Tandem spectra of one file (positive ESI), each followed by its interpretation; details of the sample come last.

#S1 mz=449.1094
[peak 329.067 10000 "C17H13O7+", peak 299.058 4810 "C9H15O11+", peak 449.113 2864, peak 353.075 2480, peak 413.081 2175 "C21H17O9+ loss of 2 H2O", peak 297.068 2137, peak 431.102 2061, peak 330.070 1947, peak 323.053 1718 "C18H11O6+", peak 300.077 1641, peak 191.066 1527, peak 165.008 1488, peak 283.061 1412 "C16H11O5+", peak 177.002 1335 "C5H5O7+", peak 365.067 1298 "C20H13O7+ loss of CH8O4", peak 325.070 1221 "C18H13O6+", peak 311.081 1183, peak 260.049 1107]
Call: The ion is C21H21O11+. Likely class: Flavonoids. Elutes at 123 s.

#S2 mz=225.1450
[peak 81.032 10000, peak 126.026 6528, peak 137.056 4436 "C6H10NaO2+ loss of C5H12O", peak 139.072 3389 "C6H12NaO2+ loss of C5H10O", peak 94.039 1967, peak 183.984 1758, peak 214.107 1548, peak 209.036 1506, peak 207.054 1465, peak 113.095 1339 "C7H13O+", peak 144.041 1339, peak 159.065 1339, peak 176.096 1255, peak 111.071 1213, peak 204.016 1171, peak 79.055 1088 "C6H7+", peak 148.010 1088, peak 176.021 1046]
Call: Likely formula C11H22O3 ([M+Na]+, ion C11H22NaO3+). This ion alone may not settle the call. Elutes at 372 s.

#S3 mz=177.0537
[peak 177.054 10000 "C10H9O3+ (precursor)", peak 145.029 3567 "C9H5O2+ loss of CH4O", peak 117.033 1209 "C8H5O+ loss of C2H4O2", peak 117.089 1105, peak 101.097 925, peak 149.058 895 "C9H9O2+ loss of CO", peak 143.089 537, peak 159.140 537, peak 161.095 522, peak 149.131 508, peak 132.062 493, peak 134.037 433, peak 154.077 373, peak 147.041 298, peak 146.036 269, peak 161.135 239, peak 160.989 194]
Call: The ion is C10H9O3+. Possibly formed in the source. Elutes at 174 s.

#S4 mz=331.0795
[peak 331.079 10000 "C17H15O7+ (precursor)", peak 316.059 2362, peak 329.193 1376, peak 317.061 571, peak 168.005 385, peak 245.044 272 "C13H9O5+ loss of C4H6O2", peak 273.041 253 "C14H9O6+ loss of C3H6O", peak 147.048 227, peak 301.032 204 "C15H9O7+ loss of C2H6", peak 151.037 178, peak 323.182 140, peak 164.970 132, peak 327.259 132, peak 267.996 125, peak 268.127 125, peak 318.066 125, peak 296.142 121, peak 316.142 117]
Call: The ion is C17H15O7+. Elutes at 253 s.

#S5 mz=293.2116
[peak 275.201 10000 "C18H27O2+ loss of H2O", peak 293.210 9121 "C18H29O3+ (precursor)", peak 291.195 3591, peak 276.208 958, peak 257.192 692 "C18H25O+ loss of 2 H2O", peak 133.097 652, peak 219.139 612 "C14H19O2+ loss of C4H10O", peak 215.138 465, peak 150.135 425, peak 107.082 412, peak 151.120 412, peak 147.118 399, peak 275.154 346, peak 159.114 332, peak 205.196 332, peak 237.147 332, peak 249.191 332, peak 85.064 319]
Call: The ion is C18H29O3+. Elutes at 390 s.

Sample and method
Species: Citrus sinensis
Instrument: maXis 4G
Run details: material: leaf; extract: ethanol (100%)
Project: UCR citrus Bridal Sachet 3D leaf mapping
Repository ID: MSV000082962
